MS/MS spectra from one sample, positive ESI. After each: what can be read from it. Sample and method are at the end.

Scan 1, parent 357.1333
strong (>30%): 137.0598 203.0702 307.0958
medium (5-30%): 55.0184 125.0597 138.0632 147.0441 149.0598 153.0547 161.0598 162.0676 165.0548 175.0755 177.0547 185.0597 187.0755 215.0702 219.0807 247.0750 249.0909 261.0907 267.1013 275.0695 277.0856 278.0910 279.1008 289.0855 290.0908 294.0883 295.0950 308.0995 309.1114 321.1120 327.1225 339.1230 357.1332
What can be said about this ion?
Ion formula C20H21O6+; adduct and structure open. Retention 2.7 min.
Peak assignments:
m/z 55.0184 C3H3O+
m/z 125.0597 C7H9O2+
m/z 137.0598 C8H9O2+
m/z 147.0441 C9H7O2+
m/z 149.0598 C9H9O2+
m/z 153.0547 C8H9O3+
m/z 161.0598 C10H9O2+
m/z 165.0548 C9H9O3+
m/z 175.0755 C11H11O2+
m/z 177.0547 C10H9O3+
m/z 185.0597 C12H9O2+
m/z 187.0755 C12H11O2+
m/z 203.0702 C12H11O3+
m/z 215.0702 C13H11O3+
m/z 219.0807 C16H11O+
m/z 247.0750 C17H11O2+
m/z 249.0909 C17H13O2+
m/z 261.0907 C18H13O2+ (loss of C2H8O4)
m/z 267.1013 C17H15O3+ (loss of C3H6O3)
m/z 275.0695 C18H11O3+ (loss of C2H10O3)
m/z 277.0856 C18H13O3+ (loss of C2H8O3)
m/z 279.1008 C18H15O3+ (loss of C2H6O3)
m/z 289.0855 C19H13O3+ (loss of CH8O3)
m/z 295.0950 C18H15O4+ (loss of C2H6O2)
m/z 307.0958 C19H15O4+ (loss of CH6O2)
m/z 309.1114 C19H17O4+ (loss of CH4O2)
m/z 321.1120 C20H17O4+ (loss of 2 H2O)
m/z 327.1225 C19H19O5+ (loss of CH2O)
m/z 339.1230 C20H19O5+ (loss of H2O)
m/z 357.1332 C20H21O6+ precursor

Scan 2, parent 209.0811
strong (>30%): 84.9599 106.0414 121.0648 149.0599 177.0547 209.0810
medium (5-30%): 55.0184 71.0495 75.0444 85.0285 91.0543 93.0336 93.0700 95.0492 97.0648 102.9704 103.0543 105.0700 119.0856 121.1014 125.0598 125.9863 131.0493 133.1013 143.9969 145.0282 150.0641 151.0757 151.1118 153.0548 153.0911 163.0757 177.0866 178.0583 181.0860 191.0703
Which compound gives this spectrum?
Ion formula C11H13O4+; adduct and structure open. Retention 2.9 min.
Peak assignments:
m/z 55.0184 C3H3O+
m/z 71.0495 C4H7O+
m/z 75.0444 C3H7O2+
m/z 85.0285 C4H5O2+
m/z 91.0543 C7H7+
m/z 93.0336 C6H5O+
m/z 93.0700 C7H9+
m/z 95.0492 C6H7O+
m/z 97.0648 C6H9O+
m/z 103.0543 C8H7+
m/z 105.0700 C8H9+
m/z 106.0414 C7H6O+•
m/z 119.0856 C9H11+ (loss of C2H2O4)
m/z 121.0648 C8H9O+ (loss of C3H4O3)
m/z 121.1014 C9H13+ (loss of C2O4)
m/z 125.0598 C7H9O2+ (loss of C4H4O2)
m/z 131.0493 C9H7O+ (loss of C2H6O3)
m/z 145.0282 C9H5O2+ (loss of C2H8O2)
m/z 149.0599 C9H9O2+ (loss of C2H4O2)
m/z 151.0757 C9H11O2+ (loss of C2H2O2)
m/z 153.0548 C8H9O3+ (loss of C3H4O)
m/z 153.0911 C9H13O2+ (loss of C2O2)
m/z 163.0757 C10H11O2+ (loss of CH2O2)
m/z 177.0547 C10H9O3+ (loss of CH4O)
m/z 181.0860 C10H13O3+ (loss of CO)
m/z 191.0703 C11H11O3+ (loss of H2O)
m/z 209.0810 C11H13O4+ precursor

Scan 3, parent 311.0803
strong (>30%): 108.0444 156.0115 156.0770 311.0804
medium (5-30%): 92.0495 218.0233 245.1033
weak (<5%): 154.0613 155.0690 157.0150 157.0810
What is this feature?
Putatively Sulfadimethoxine (C12H14N4O4S, [M+H]+): COc1cc(NS(=O)(=O)c2ccc(N)cc2)nc(OC)n1 The spectrum does not separate it from Sulfadoxine (COc1ncnc(NS(=O)(=O)c2ccc(N)cc2)c1OC). Retention 3.1 min.
Peak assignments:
m/z 92.0495 C6H6N+
m/z 108.0444 C6H6NO+
m/z 154.0613 C6H8N3O2+
m/z 156.0115 C6H6NO2S+
m/z 156.0770 C6H10N3O2+
m/z 218.0233 C6H8N3O4S+ (loss of C6H7N)
m/z 245.1033 C12H13N4O2+ (loss of H2O2S)
m/z 311.0804 C12H15N4O4S+ precursor

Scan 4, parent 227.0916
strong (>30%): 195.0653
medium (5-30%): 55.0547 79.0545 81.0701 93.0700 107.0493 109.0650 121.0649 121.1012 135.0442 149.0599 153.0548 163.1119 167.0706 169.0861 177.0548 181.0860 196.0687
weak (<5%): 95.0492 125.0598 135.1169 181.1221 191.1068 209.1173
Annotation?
C11H15O5+; most likely C11H14O5 as [M+H]+. No structure assigned. Retention 2.9 min.
Peak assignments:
m/z 55.0547 C4H7+
m/z 79.0545 C6H7+
m/z 81.0701 C6H9+
m/z 93.0700 C7H9+
m/z 95.0492 C6H7O+
m/z 107.0493 C7H7O+
m/z 109.0650 C7H9O+
m/z 121.0649 C8H9O+
m/z 121.1012 C9H13+
m/z 125.0598 C7H9O2+
m/z 135.0442 C8H7O2+ (loss of C3H8O3)
m/z 149.0599 C9H9O2+ (loss of C2H6O3)
m/z 153.0548 C8H9O3+ (loss of C3H6O2)
m/z 167.0706 C9H11O3+ (loss of C2H4O2)
m/z 169.0861 C9H13O3+ (loss of C2H2O2)
m/z 177.0548 C10H9O3+ (loss of CH6O2)
m/z 181.0860 C10H13O3+ (loss of CH2O2)
m/z 195.0653 C10H11O4+ (loss of CH4O)

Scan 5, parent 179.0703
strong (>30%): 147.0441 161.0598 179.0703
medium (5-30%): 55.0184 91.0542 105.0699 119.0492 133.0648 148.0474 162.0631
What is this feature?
Putatively Coniferyl aldehyde (C10H10O3, [M+H]+): COc1cc(C=CC=O)ccc1O Stereochemistry is not determined. Retention 2.7 min.
Peak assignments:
m/z 55.0184 C3H3O+
m/z 91.0542 C7H7+ benzyl/tropylium
m/z 105.0699 C8H9+ (loss of C2H2O3)
m/z 119.0492 C8H7O+ (loss of C2H4O2)
m/z 133.0648 C9H9O+ (loss of CH2O2)
m/z 147.0441 C9H7O2+ coumaroyl acylium
m/z 161.0598 C10H9O2+ (loss of H2O)
m/z 179.0703 C10H11O3+ precursor

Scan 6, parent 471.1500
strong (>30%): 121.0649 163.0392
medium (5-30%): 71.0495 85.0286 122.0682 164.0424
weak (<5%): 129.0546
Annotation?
Level 3: related to the [M+H]+ ion of apiosylskimmin, O=c1ccc2ccc(OC3OC(COC4OCC(O)(CO)C4O)C(O)C(O)C3O)cc2o1, with +CH2 (+14.0157 Da). Ion C21H27O12+, neutral C21H26O12. The link is tentative. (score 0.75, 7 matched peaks). Retention 2.7 min.
Peak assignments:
m/z 71.0495 C4H7O+
m/z 85.0286 C4H5O2+
m/z 121.0649 C8H9O+
m/z 163.0392 C9H7O3+

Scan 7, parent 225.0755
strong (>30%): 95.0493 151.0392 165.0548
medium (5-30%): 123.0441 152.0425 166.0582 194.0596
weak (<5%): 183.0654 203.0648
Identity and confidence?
Ion formula C11H13O5+; adduct and structure open. Retention 3.0 min.
Peak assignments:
m/z 95.0493 C6H7O+
m/z 123.0441 C7H7O2+
m/z 151.0392 C8H7O3+ (loss of C3H6O2)
m/z 165.0548 C9H9O3+ (loss of C2H4O2)
m/z 183.0654 C9H11O4+ (loss of C2H2O)
Ranked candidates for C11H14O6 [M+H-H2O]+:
Elenolic acid, COC(=O)C1=COC(C)C(C=O)C1CC(=O)O 0.15
something else 0.85

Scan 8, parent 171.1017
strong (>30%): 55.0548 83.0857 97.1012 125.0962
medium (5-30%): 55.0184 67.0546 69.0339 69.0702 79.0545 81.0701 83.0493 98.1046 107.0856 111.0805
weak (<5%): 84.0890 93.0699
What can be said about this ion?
Ion formula C9H15O3+; adduct and structure open. Retention 2.8 min.
Peak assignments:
m/z 55.0184 C3H3O+
m/z 55.0548 C4H7+
m/z 67.0546 C5H7+
m/z 69.0339 C4H5O+
m/z 69.0702 C5H9+
m/z 79.0545 C6H7+ (loss of C3H8O3)
m/z 81.0701 C6H9+ (loss of C3H6O3)
m/z 83.0493 C5H7O+ (loss of C4H8O2)
m/z 83.0857 C6H11+ (loss of C3H4O3)
m/z 93.0699 C7H9+ (loss of C2H6O3)
m/z 97.1012 C7H13+ (loss of C2H2O3)
m/z 107.0856 C8H11+ (loss of CH2O2 + H2O)
m/z 111.0805 C7H11O+ (loss of C2H4O2)
m/z 125.0962 C8H13O+ (loss of CH2O2)

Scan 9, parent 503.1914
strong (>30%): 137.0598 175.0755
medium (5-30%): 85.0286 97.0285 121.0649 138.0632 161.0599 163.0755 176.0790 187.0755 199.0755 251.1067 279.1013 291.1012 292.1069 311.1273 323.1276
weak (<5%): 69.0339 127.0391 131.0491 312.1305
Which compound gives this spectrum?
Ion formula C26H31O10+; adduct and structure open. Retention 2.7 min.
Peak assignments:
m/z 69.0339 C4H5O+
m/z 85.0286 C4H5O2+
m/z 97.0285 C5H5O2+
m/z 121.0649 C8H9O+
m/z 127.0391 C6H7O3+
m/z 131.0491 C9H7O+
m/z 137.0598 C8H9O2+
m/z 161.0599 C10H9O2+
m/z 163.0755 C10H11O2+
m/z 175.0755 C11H11O2+
m/z 187.0755 C12H11O2+
m/z 199.0755 C13H11O2+
m/z 251.1067 C17H15O2+
m/z 279.1013 C18H15O3+
m/z 291.1012 C19H15O3+
m/z 311.1273 C19H19O4+
m/z 323.1276 C20H19O4+

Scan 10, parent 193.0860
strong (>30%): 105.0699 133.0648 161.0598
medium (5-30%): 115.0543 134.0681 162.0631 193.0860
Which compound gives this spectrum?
Ion formula C11H13O3+; adduct and structure open. Likely class: Phenols. Retention 2.9 min.
Peak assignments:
m/z 105.0699 C8H9+ (loss of C3H4O3)
m/z 115.0543 C9H7+ (loss of C2H6O3)
m/z 133.0648 C9H9O+ (loss of C2H4O2)
m/z 161.0598 C10H9O2+ (loss of CH4O)
m/z 193.0860 C11H13O3+ precursor

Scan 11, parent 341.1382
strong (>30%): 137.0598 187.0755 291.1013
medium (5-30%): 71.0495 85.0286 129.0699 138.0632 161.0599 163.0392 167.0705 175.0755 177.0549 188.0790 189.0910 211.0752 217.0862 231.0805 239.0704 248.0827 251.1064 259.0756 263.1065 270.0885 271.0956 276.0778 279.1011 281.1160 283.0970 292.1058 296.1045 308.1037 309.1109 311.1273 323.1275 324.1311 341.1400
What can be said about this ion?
Ion formula C20H21O5+; adduct and structure open. Retention 2.6 min.
Peak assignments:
m/z 71.0495 C4H7O+
m/z 85.0286 C4H5O2+
m/z 129.0699 C10H9+
m/z 137.0598 C8H9O2+
m/z 161.0599 C10H9O2+
m/z 163.0392 C9H7O3+
m/z 167.0705 C9H11O3+
m/z 175.0755 C11H11O2+
m/z 177.0549 C10H9O3+
m/z 187.0755 C12H11O2+
m/z 189.0910 C12H13O2+
m/z 211.0752 C14H11O2+
m/z 217.0862 C13H13O3+
m/z 231.0805 C17H11O+
m/z 239.0704 C15H11O3+
m/z 251.1064 C17H15O2+ (loss of C3H6O3)
m/z 259.0756 C18H11O2+ (loss of C2H10O3)
m/z 263.1065 C18H15O2+ (loss of C2H6O3)
m/z 270.0885 C16H14O4+•
m/z 271.0956 C16H15O4+ (loss of C4H6O)
m/z 279.1011 C18H15O3+ (loss of C2H6O2)
m/z 281.1160 C18H17O3+ (loss of C2H4O2)
m/z 283.0970 C17H15O4+ (loss of C3H6O)
m/z 291.1013 C19H15O3+ (loss of CH6O2)
m/z 309.1109 C19H17O4+ (loss of CH4O)
m/z 311.1273 C19H19O4+ (loss of CH2O)
m/z 323.1275 C20H19O4+ (loss of H2O)
m/z 341.1400 C20H21O5+ precursor

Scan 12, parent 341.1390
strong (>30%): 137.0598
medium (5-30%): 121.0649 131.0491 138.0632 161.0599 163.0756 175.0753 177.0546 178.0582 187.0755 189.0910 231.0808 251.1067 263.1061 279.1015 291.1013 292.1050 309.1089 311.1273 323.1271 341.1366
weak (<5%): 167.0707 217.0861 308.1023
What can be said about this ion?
Ion formula C20H21O5+; adduct and structure open. Retention 2.9 min.
Peak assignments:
m/z 121.0649 C8H9O+
m/z 131.0491 C9H7O+
m/z 137.0598 C8H9O2+
m/z 161.0599 C10H9O2+
m/z 163.0756 C10H11O2+
m/z 167.0707 C9H11O3+
m/z 175.0753 C11H11O2+
m/z 177.0546 C10H9O3+
m/z 187.0755 C12H11O2+
m/z 189.0910 C12H13O2+
m/z 217.0861 C13H13O3+
m/z 231.0808 C17H11O+
m/z 251.1067 C17H15O2+ (loss of C3H6O3)
m/z 263.1061 C18H15O2+ (loss of C2H6O3)
m/z 279.1015 C18H15O3+ (loss of C2H6O2)
m/z 291.1013 C19H15O3+ (loss of CH6O2)
m/z 311.1273 C19H19O4+ (loss of CH2O)
m/z 323.1271 C20H19O4+ (loss of H2O)
m/z 341.1366 C20H21O5+ precursor

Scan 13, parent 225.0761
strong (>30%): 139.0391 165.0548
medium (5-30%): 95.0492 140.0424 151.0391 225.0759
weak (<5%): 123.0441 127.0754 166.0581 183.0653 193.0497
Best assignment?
Ion formula C11H13O5+; adduct and structure open. Retention 2.7 min.
Peak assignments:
m/z 95.0492 C6H7O+
m/z 123.0441 C7H7O2+
m/z 127.0754 C7H11O2+ (loss of C4H2O3)
m/z 139.0391 C7H7O3+ (loss of C4H6O2)
m/z 151.0391 C8H7O3+ (loss of C3H6O2)
m/z 165.0548 C9H9O3+ (loss of C2H4O2)
m/z 183.0653 C9H11O4+ (loss of C2H2O)
m/z 193.0497 C10H9O4+ (loss of CH4O)
m/z 225.0759 C11H13O5+ precursor

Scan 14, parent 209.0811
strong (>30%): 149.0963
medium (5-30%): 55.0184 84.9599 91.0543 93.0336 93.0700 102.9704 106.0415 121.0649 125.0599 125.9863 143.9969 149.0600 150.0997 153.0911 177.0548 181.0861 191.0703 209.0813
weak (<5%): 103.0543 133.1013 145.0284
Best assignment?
Ion formula C11H13O4+; adduct and structure open. Retention 3.1 min.
Peak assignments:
m/z 55.0184 C3H3O+
m/z 91.0543 C7H7+
m/z 93.0336 C6H5O+
m/z 93.0700 C7H9+
m/z 103.0543 C8H7+
m/z 106.0415 C7H6O+•
m/z 121.0649 C8H9O+ (loss of C3H4O3)
m/z 125.0599 C7H9O2+ (loss of C4H4O2)
m/z 145.0284 C9H5O2+ (loss of C2H8O2)
m/z 149.0600 C9H9O2+ (loss of C2H4O2)
m/z 153.0911 C9H13O2+ (loss of C2O2)
m/z 177.0548 C10H9O3+ (loss of CH4O)
m/z 181.0861 C10H13O3+ (loss of CO)
m/z 191.0703 C11H11O3+ (loss of H2O)
m/z 209.0813 C11H13O4+ precursor

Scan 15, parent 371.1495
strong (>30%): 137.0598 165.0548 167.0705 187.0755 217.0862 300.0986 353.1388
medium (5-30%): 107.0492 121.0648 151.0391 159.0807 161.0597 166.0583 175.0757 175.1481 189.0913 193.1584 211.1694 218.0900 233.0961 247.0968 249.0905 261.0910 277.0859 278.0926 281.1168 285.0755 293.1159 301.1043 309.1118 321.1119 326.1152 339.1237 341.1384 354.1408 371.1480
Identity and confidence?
Ion formula C21H23O6+; adduct and structure open. Retention 2.9 min.
Peak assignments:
m/z 107.0492 C7H7O+
m/z 121.0648 C8H9O+
m/z 137.0598 C8H9O2+
m/z 151.0391 C8H7O3+
m/z 159.0807 C11H11O+
m/z 161.0597 C10H9O2+
m/z 165.0548 C9H9O3+
m/z 167.0705 C9H11O3+
m/z 175.0757 C11H11O2+
m/z 175.1481 C13H19+
m/z 187.0755 C12H11O2+
m/z 189.0913 C12H13O2+
m/z 217.0862 C13H13O3+
m/z 233.0961 C17H13O+
m/z 247.0968 C14H15O4+
m/z 249.0905 C17H13O2+
m/z 261.0910 C18H13O2+
m/z 277.0859 C18H13O3+ (loss of C3H10O3)
m/z 278.0926 C18H14O3+•
m/z 281.1168 C18H17O3+ (loss of C3H6O3)
m/z 285.0755 C16H13O5+ (loss of C5H10O)
m/z 293.1159 C19H17O3+ (loss of C2H6O3)
m/z 300.0986 C17H16O5+•
m/z 309.1118 C19H17O4+ (loss of C2H6O2)
m/z 321.1119 C20H17O4+ (loss of CH6O2)
m/z 326.1152 C19H18O5+•
m/z 339.1237 C20H19O5+ (loss of CH4O)
m/z 341.1384 C20H21O5+ (loss of CH2O)
m/z 353.1388 C21H21O5+ (loss of H2O)
m/z 371.1480 C21H23O6+ precursor

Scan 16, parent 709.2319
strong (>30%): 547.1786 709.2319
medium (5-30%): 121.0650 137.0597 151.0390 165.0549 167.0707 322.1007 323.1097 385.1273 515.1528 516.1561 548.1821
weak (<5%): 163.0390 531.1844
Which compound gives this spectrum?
Tentative: Nuezhenide (C31H42O17, [M+Na]+), CC=C1C(OC2OC(CO)C(O)C(O)C2O)OC=C(C(=O)OC)C1CC(=O)OCC1OC(OCCc2ccc(O)cc2)C(O)C(O)C1O, or a close isomer. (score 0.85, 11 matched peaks). Retention 2.7 min.
Peak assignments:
m/z 121.0650 C8H9O+
m/z 165.0549 C9H9O3+
m/z 515.1528 C24H28NaO11+
m/z 547.1786 C25H32NaO12+
m/z 709.2319 C31H42NaO17+ precursor

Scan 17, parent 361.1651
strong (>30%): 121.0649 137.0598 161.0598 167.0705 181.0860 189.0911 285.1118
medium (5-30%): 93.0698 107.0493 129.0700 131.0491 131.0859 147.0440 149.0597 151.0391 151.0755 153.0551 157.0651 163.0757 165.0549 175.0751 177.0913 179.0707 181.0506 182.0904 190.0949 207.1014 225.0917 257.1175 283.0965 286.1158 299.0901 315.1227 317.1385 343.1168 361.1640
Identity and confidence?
Ion formula C20H25O6+; adduct and structure open. Retention 2.8 min.
Peak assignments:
m/z 93.0698 C7H9+
m/z 107.0493 C7H7O+
m/z 121.0649 C8H9O+
m/z 129.0700 C10H9+
m/z 131.0491 C9H7O+
m/z 131.0859 C10H11+
m/z 137.0598 C8H9O2+
m/z 147.0440 C9H7O2+
m/z 149.0597 C9H9O2+
m/z 151.0391 C8H7O3+
m/z 151.0755 C9H11O2+
m/z 153.0551 C8H9O3+
m/z 157.0651 C11H9O+
m/z 161.0598 C10H9O2+
m/z 163.0757 C10H11O2+
m/z 165.0549 C9H9O3+
m/z 167.0705 C9H11O3+
m/z 175.0751 C11H11O2+
m/z 177.0913 C11H13O2+
m/z 179.0707 C10H11O3+
m/z 181.0506 C9H9O4+
m/z 181.0860 C10H13O3+
m/z 189.0911 C12H13O2+
m/z 207.1014 C12H15O3+
m/z 225.0917 C15H13O2+
m/z 257.1175 C16H17O3+
m/z 283.0965 C17H15O4+ (loss of C3H10O2)
m/z 285.1118 C17H17O4+ (loss of C3H8O2)
m/z 299.0901 C17H15O5+ (loss of C3H10O)
m/z 315.1227 C18H19O5+ (loss of C2H6O)
m/z 317.1385 C18H21O5+ (loss of C2H4O)
m/z 361.1640 C20H25O6+ precursor

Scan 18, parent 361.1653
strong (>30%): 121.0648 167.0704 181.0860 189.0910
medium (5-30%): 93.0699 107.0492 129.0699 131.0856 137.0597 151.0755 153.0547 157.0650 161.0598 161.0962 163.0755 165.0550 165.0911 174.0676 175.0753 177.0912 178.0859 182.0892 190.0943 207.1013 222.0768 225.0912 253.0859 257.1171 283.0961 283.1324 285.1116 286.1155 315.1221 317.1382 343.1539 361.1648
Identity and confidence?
Ion formula C20H25O6+; adduct and structure open. Retention 3.0 min.
Peak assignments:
m/z 93.0699 C7H9+
m/z 107.0492 C7H7O+
m/z 121.0648 C8H9O+
m/z 129.0699 C10H9+
m/z 131.0856 C10H11+
m/z 137.0597 C8H9O2+
m/z 151.0755 C9H11O2+
m/z 153.0547 C8H9O3+
m/z 157.0650 C11H9O+
m/z 161.0598 C10H9O2+
m/z 161.0962 C11H13O+
m/z 163.0755 C10H11O2+
m/z 165.0550 C9H9O3+
m/z 165.0911 C10H13O2+
m/z 167.0704 C9H11O3+
m/z 175.0753 C11H11O2+
m/z 177.0912 C11H13O2+
m/z 181.0860 C10H13O3+
m/z 189.0910 C12H13O2+
m/z 207.1013 C12H15O3+
m/z 225.0912 C15H13O2+
m/z 257.1171 C16H17O3+
m/z 283.0961 C17H15O4+ (loss of C3H10O2)
m/z 283.1324 C18H19O3+ (loss of C2H6O3)
m/z 285.1116 C17H17O4+ (loss of C3H8O2)
m/z 315.1221 C18H19O5+ (loss of C2H6O)
m/z 317.1382 C18H21O5+ (loss of C2H4O)
m/z 343.1539 C20H23O5+ (loss of H2O)
m/z 361.1648 C20H25O6+ precursor

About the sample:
Instrument: Q Exactive
Material: bedding
Run type: medium control
Data set: ONR RatStudy
